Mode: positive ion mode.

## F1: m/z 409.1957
Peak: 91.060, Intensity: 0.04
Peak: 144.081, Intensity: 0.05 = C10H10N+
Peak: 146.063, Intensity: 0.07
Peak: 170.061, Intensity: 0.06 = C11H8NO+
Peak: 188.073, Intensity: 0.93 = C11H10NO2+
Peak: 189.073, Intensity: 0.20
Peak: 205.097, Intensity: 1.00 = C11H13N2O2+
Peak: 206.096, Intensity: 0.06
Peak: 207.104, Intensity: 0.06
ID: The ion is C22H25N4O4+. Elutes at 0.9 min.
Candidates for C11H12N2O2 [2M+H]+, with the chance of each: 0.30 Tryptophan, NC(Cc1c[nH]c2ccccc12)C(=O)O; 0.70 something else

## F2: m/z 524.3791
Peak: 184.074, Intensity: 1.00 = C5H15NO4P+
Peak: 185.077, Intensity: 0.07
ID: The ion is C26H55NO7P+. Elutes at 6.6 min.

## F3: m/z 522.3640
Peak: 184.074, Intensity: 1.00 = C5H15NO4P+
Peak: 185.076, Intensity: 0.07
ID: The ion is C26H53NO7P+. Elutes at 6.1 min.

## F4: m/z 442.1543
Peak: 162.078, Intensity: 0.06
Peak: 176.057, Intensity: 0.19
Peak: 177.068, Intensity: 0.05 = C9H9N2O2+
Peak: 295.094, Intensity: 1.00
Peak: 296.098, Intensity: 0.14
Peak: 313.108, Intensity: 0.12
ID: [M+H]+ of C19H19N7O6: folic acid, Nc1nc(=O)c2nc(CNc3ccc(C(=O)NC(CCC(=O)O)C(=O)O)cc3)cnc2[nH]1. Elutes at 2.2 min.
Candidates for C19H19N7O6 [M+H]+, with the chance of each: 0.98 folic acid, Nc1nc(=O)c2nc(CNc3ccc(C(=O)NC(CCC(=O)O)C(=O)O)cc3)cnc2[nH]1; 0.02 something else

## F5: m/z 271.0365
Peak: 92.052, Intensity: 0.18
Peak: 108.045, Intensity: 0.14 = C6H6NO+
Peak: 116.031, Intensity: 0.07
Peak: 156.012, Intensity: 0.98 = C6H6NO2S+ (piece *S(=O)(=O)c1ccc(N)cc1)
Peak: 157.024, Intensity: 0.06
Peak: 271.036, Intensity: 1.00 = precursor
ID: [M+H]+ of C9H10N4O2S2: sulfamethizole, Cc1nnc(NS(=O)(=O)c2ccc(N)cc2)s1. Elutes at 2.3 min.
Candidates for C9H10N4O2S2 [M+H]+, with the chance of each: 0.92 sulfamethizole, Cc1nnc(NS(=O)(=O)c2ccc(N)cc2)s1; 0.08 something else

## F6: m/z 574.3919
Peak: 104.108, Intensity: 0.36 = C5H14NO+
Peak: 109.103, Intensity: 0.17 = C8H13+
Peak: 161.132, Intensity: 0.17 = C12H17+
Peak: 184.074, Intensity: 1.00 = C5H15NO4P+
Peak: 185.076, Intensity: 0.15
Peak: 258.103, Intensity: 0.16
Peak: 261.955, Intensity: 0.14
Peak: 291.014, Intensity: 0.11
Peak: 322.225, Intensity: 0.11
Peak: 409.882, Intensity: 0.09
Peak: 495.813, Intensity: 0.13
Peak: 508.195, Intensity: 0.13
Peak: 515.971, Intensity: 0.10
Peak: 517.711, Intensity: 0.11
Peak: 527.995, Intensity: 0.12
Peak: 556.370, Intensity: 0.35
Peak: 556.439, Intensity: 0.11
Peak: 571.295, Intensity: 0.11
ID: Lipid: LPC 22:3 (C30H56NO7P, [M+H]+). Double-bond position and branching are not determined. Elutes at 6.7 min.

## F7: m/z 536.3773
Peak: 104.109, Intensity: 0.13 = C5H14NO+
Peak: 105.109, Intensity: 0.03
Peak: 184.073, Intensity: 0.60 = C5H15NO4P+
Peak: 228.163, Intensity: 0.03
Peak: 251.130, Intensity: 0.06 = C14H19O4+
Peak: 355.066, Intensity: 0.04
Peak: 360.745, Intensity: 0.03
Peak: 369.243, Intensity: 0.04 = C17H38O6P+
Peak: 459.277, Intensity: 0.03
Peak: 488.738, Intensity: 0.03
Peak: 499.174, Intensity: 0.04
Peak: 518.359, Intensity: 0.05 = C27H53NO6P+ loss of H2O
Peak: 534.531, Intensity: 0.03
Peak: 536.371, Intensity: 1.00 = precursor
ID: Lipid: LPC 19:1 (C27H54NO7P, [M+H]+). Elutes at 6.5 min.

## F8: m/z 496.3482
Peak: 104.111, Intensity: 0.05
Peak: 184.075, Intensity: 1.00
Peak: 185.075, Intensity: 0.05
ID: The ion is C24H51NO7P+. Likely class: Glycerophospholipids. Elutes at 5.9 min.

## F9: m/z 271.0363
Peak: 75.062, Intensity: 0.12
Peak: 92.050, Intensity: 0.11 = C6H6N+ (piece *c1ccc(N)cc1)
Peak: 108.047, Intensity: 0.17
Peak: 116.028, Intensity: 0.18 = C3H6N3S+
Peak: 155.985, Intensity: 0.18
Peak: 156.012, Intensity: 1.00 = C6H6NO2S+ (piece *S(=O)(=O)c1ccc(N)cc1)
Peak: 157.017, Intensity: 0.11
Peak: 158.015, Intensity: 0.08
Peak: 212.182, Intensity: 0.06
ID: [M+H]+ of C9H10N4O2S2: sulfamethizole, Cc1nnc(NS(=O)(=O)c2ccc(N)cc2)s1. Elutes at 2.1 min.
Candidates for C9H10N4O2S2 [M+H]+, with the chance of each: 0.91 sulfamethizole, Cc1nnc(NS(=O)(=O)c2ccc(N)cc2)s1; 0.09 something else

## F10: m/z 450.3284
Peak: 158.089, Intensity: 0.04
Peak: 201.162, Intensity: 0.05
Peak: 321.262, Intensity: 0.07
Peak: 339.270, Intensity: 0.07 = C24H35O+
Peak: 414.301, Intensity: 1.00 = C26H40NO3+ loss of 2 H2O
Peak: 415.303, Intensity: 0.23
Peak: 416.307, Intensity: 0.04
Peak: 432.311, Intensity: 0.38 = C26H42NO4+ loss of H2O
Peak: 433.312, Intensity: 0.10
Peak: 434.317, Intensity: 0.05
Peak: 450.323, Intensity: 0.07 = precursor
ID: [M+H]+ of C26H43NO5: Glycoursodeoxycholic acid, CC(CCC(=O)NCC(=O)O)C1CCC2C3C(O)CC4CC(O)CCC4(C)C3CCC12C, or an isomer much like it. Elutes at 4.7 min.

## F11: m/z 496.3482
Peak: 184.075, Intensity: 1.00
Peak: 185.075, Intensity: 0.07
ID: The ion is C24H51NO7P+. Elutes at 5.9 min.

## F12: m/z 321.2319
Peak: 89.059, Intensity: 0.10 = C4H9O2+
Peak: 109.097, Intensity: 0.09
Peak: 152.102, Intensity: 0.08
Peak: 171.115, Intensity: 0.09
Peak: 171.140, Intensity: 1.00 = C10H19O2+
Peak: 172.150, Intensity: 0.13
Peak: 321.232, Intensity: 0.09 = precursor
ID: C16H33O6+; most likely C16H32O6 as [M+H]+. No structure assigned. Elutes at 4.6 min.
Candidates for C16H32O6 [M+H]+, with the chance of each: 0.36 2-[2-[2-(2-hydroxyethoxy)ethoxy]ethoxy]ethyl octanoate, CCCCCCCC(=O)OCCOCCOCCOCCO; 0.64 something else

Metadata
Species: Homo sapiens
Instrument: maXis
Preparation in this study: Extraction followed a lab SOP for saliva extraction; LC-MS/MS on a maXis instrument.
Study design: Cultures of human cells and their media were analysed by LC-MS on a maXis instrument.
Material: cell culture
Method: maXis
Title: Human cell cultures
